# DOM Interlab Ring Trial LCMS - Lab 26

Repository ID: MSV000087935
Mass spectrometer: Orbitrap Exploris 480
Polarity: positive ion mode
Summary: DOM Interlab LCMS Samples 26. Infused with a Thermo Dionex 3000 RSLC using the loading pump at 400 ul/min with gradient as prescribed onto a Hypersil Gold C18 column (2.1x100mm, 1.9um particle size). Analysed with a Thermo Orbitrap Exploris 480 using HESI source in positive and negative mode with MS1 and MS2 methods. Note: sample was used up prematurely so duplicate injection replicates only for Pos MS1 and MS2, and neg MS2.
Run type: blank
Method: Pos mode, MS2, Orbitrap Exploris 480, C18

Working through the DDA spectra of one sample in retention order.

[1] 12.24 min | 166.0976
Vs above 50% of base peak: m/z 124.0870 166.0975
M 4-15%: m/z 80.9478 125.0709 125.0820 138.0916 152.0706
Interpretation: Ion C8H12N3O+, likely [M+H]+ of C8H11N3O; structure open.
Chance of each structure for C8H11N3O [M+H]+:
N-(2,5-dimethylpyrimidin-4-yl)acetamide, CC(=O)Nc1nc(C)ncc1C (in silico) 0.08
N-(2,6-dimethylpyrimidin-4-yl)acetamide, CC(=O)Nc1cc(C)nc(C)n1 (in silico) 0.06
N-(4,6-dimethylpyrimidin-2-yl)acetamide, CC(=O)Nc1nc(C)cc(C)n1 0.06
something else 0.80

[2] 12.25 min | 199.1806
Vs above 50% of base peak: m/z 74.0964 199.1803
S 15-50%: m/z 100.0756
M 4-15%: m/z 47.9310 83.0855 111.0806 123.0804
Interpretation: Ion C11H23N2O+, likely [M+H]+ of C11H22N2O; structure open.
Chance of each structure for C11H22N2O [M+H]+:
3-cyclohexyl-1,1-diethylurea, CCN(CC)C(=O)NC1CCCCC1 0.20
something else 0.80

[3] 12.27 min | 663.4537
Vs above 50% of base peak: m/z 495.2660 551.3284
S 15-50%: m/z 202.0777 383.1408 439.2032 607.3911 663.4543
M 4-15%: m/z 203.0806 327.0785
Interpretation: Level 2: Tris(2,4-di-tert-butylphenyl)phosphate | C42H63O4P | [M+H]+ | CC(C)(C)c1ccc(OP(=O)(Oc2ccc(C(C)(C)C)cc2C(C)(C)C)Oc2ccc(C(C)(C)C)cc2C(C)(C)C)c(C(C)(C)C)c1

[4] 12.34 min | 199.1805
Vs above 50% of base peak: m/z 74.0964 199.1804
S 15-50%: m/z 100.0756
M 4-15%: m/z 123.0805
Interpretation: Ion C11H23N2O+, likely [M+H]+ of C11H22N2O; structure open. Class: Organic carbonic acids and derivatives.
Chance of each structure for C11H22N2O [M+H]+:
3-cyclohexyl-1,1-diethylurea, CCN(CC)C(=O)NC1CCCCC1 0.20
something else 0.80

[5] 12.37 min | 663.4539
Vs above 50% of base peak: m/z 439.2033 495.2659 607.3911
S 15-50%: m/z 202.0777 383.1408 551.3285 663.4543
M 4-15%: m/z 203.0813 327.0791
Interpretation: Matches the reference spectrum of Tris(2,4-di-tert-butylphenyl)phosphate. Formula C42H63O4P, ion [M+H]+, structure CC(C)(C)c1ccc(OP(=O)(Oc2ccc(C(C)(C)C)cc2C(C)(C)C)Oc2ccc(C(C)(C)C)cc2C(C)(C)C)c(C(C)(C)C)c1.

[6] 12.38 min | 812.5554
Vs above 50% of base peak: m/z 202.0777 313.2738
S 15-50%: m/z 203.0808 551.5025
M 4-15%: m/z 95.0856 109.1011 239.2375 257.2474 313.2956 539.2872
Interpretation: [M+NH4]+ of SQDG 16:0_16:0, C41H78O12S (rule-based lipid annotation).

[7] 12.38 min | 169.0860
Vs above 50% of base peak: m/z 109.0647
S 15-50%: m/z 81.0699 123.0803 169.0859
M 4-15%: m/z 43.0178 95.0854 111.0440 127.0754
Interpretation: Ion C9H13O3+, likely [M+H]+ of C9H12O3; structure open.
Chance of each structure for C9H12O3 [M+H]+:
3-methyl-2-(3-oxobutyl)-2H-furan-5-one, CC(=O)CCC1OC(=O)C=C1C 0.27
3,5-dimethyl-5-(2-oxopropyl)furan-2-one, CC(=O)CC1(C)C=C(C)C(=O)O1 0.14
CC(=O)CCC1=C(C)COC1=O (in silico) 0.05
something else 0.54

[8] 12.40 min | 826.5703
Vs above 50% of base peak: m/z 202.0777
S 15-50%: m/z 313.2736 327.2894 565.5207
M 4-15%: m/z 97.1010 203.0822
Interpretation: The ion is C42H84NO12S+.

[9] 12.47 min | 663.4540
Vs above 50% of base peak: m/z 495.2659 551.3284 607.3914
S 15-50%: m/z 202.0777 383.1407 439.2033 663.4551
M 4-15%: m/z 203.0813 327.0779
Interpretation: Level 2: Tris(2,4-di-tert-butylphenyl)phosphate | C42H63O4P | [M+H]+ | CC(C)(C)c1ccc(OP(=O)(Oc2ccc(C(C)(C)C)cc2C(C)(C)C)Oc2ccc(C(C)(C)C)cc2C(C)(C)C)c(C(C)(C)C)c1

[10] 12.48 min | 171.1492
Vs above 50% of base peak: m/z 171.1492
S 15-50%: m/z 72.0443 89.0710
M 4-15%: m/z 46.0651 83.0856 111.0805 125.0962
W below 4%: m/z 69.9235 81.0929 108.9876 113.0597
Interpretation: Ion C9H19N2O+, likely [M+H]+ of C9H18N2O; structure open.
Chance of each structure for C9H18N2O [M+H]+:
3-Cyclohexyl-1,1-dimethylurea, CN(C)C(=O)NC1CCCCC1 0.43
something else 0.57

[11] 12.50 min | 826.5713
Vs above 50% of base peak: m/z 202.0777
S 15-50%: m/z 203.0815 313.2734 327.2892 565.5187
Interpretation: sulfoquinovosyldiacylglycerol; SQDG 16:0_17:0; C42H80O12S; [M+NH4]+.

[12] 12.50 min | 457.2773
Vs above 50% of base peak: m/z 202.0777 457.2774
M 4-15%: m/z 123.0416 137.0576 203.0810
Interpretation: Unknown.

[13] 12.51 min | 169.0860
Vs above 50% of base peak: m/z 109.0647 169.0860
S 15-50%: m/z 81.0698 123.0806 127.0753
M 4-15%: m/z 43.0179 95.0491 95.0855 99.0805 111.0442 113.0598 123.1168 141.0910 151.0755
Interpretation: Ion C9H13O3+, likely [M+H]+ of C9H12O3; structure open.
Chance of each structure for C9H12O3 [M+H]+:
3-methyl-2-(3-oxobutyl)-2H-furan-5-one, CC(=O)CCC1OC(=O)C=C1C 0.27
3,5-dimethyl-5-(2-oxopropyl)furan-2-one, CC(=O)CC1(C)C=C(C)C(=O)O1 0.14
CC(=O)CCC1=C(C)COC1=O (in silico) 0.05
something else 0.54

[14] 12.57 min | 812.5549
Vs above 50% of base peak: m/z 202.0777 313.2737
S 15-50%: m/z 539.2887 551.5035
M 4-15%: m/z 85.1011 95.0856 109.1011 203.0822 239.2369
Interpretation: [M+NH4]+ of SQDG 16:0_16:0, C41H78O12S (rule-based lipid annotation).

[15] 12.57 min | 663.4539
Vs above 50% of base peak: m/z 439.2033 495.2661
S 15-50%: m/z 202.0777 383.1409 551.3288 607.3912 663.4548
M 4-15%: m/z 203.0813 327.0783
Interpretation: Tris(2,4-di-tert-butylphenyl)phosphate, C42H63O4P, [M+H]+, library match (level 2). SMILES CC(C)(C)c1ccc(OP(=O)(Oc2ccc(C(C)(C)C)cc2C(C)(C)C)Oc2ccc(C(C)(C)C)cc2C(C)(C)C)c(C(C)(C)C)c1

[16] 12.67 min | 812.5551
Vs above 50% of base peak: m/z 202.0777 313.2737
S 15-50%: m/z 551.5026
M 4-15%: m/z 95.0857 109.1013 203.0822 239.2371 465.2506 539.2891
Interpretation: Level 3: SQDG 16:0_16:0 | C41H78O12S | [M+NH4]+.

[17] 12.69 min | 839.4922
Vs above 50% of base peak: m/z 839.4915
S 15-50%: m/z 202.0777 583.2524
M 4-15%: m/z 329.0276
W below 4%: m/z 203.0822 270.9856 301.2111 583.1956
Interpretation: Unknown.

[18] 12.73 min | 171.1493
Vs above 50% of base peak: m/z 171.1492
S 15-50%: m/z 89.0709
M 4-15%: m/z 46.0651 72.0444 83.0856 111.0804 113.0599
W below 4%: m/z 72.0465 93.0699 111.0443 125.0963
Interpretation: Ion C9H19N2O+, likely [M+H]+ of C9H18N2O; structure open.
Chance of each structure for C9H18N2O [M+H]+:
3-Cyclohexyl-1,1-dimethylurea, CN(C)C(=O)NC1CCCCC1 0.44
something else 0.56

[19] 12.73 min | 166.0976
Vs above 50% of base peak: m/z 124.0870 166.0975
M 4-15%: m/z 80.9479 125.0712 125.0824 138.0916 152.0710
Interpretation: Ion C8H12N3O+, likely [M+H]+ of C8H11N3O; structure open.
Chance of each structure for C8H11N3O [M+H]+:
N-(2,5-dimethylpyrimidin-4-yl)acetamide, CC(=O)Nc1nc(C)ncc1C (in silico) 0.08
N-(2,6-dimethylpyrimidin-4-yl)acetamide, CC(=O)Nc1cc(C)nc(C)n1 (in silico) 0.06
N-(4,6-dimethylpyrimidin-2-yl)acetamide, CC(=O)Nc1nc(C)cc(C)n1 0.06
something else 0.80

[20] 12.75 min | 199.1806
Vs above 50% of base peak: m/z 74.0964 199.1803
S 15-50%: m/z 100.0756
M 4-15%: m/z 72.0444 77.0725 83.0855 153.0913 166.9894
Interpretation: Ion C11H23N2O+, likely [M+H]+ of C11H22N2O; structure open. Class: Organic carbonic acids and derivatives.
Chance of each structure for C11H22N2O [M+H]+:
3-cyclohexyl-1,1-diethylurea, CCN(CC)C(=O)NC1CCCCC1 0.20
something else 0.80
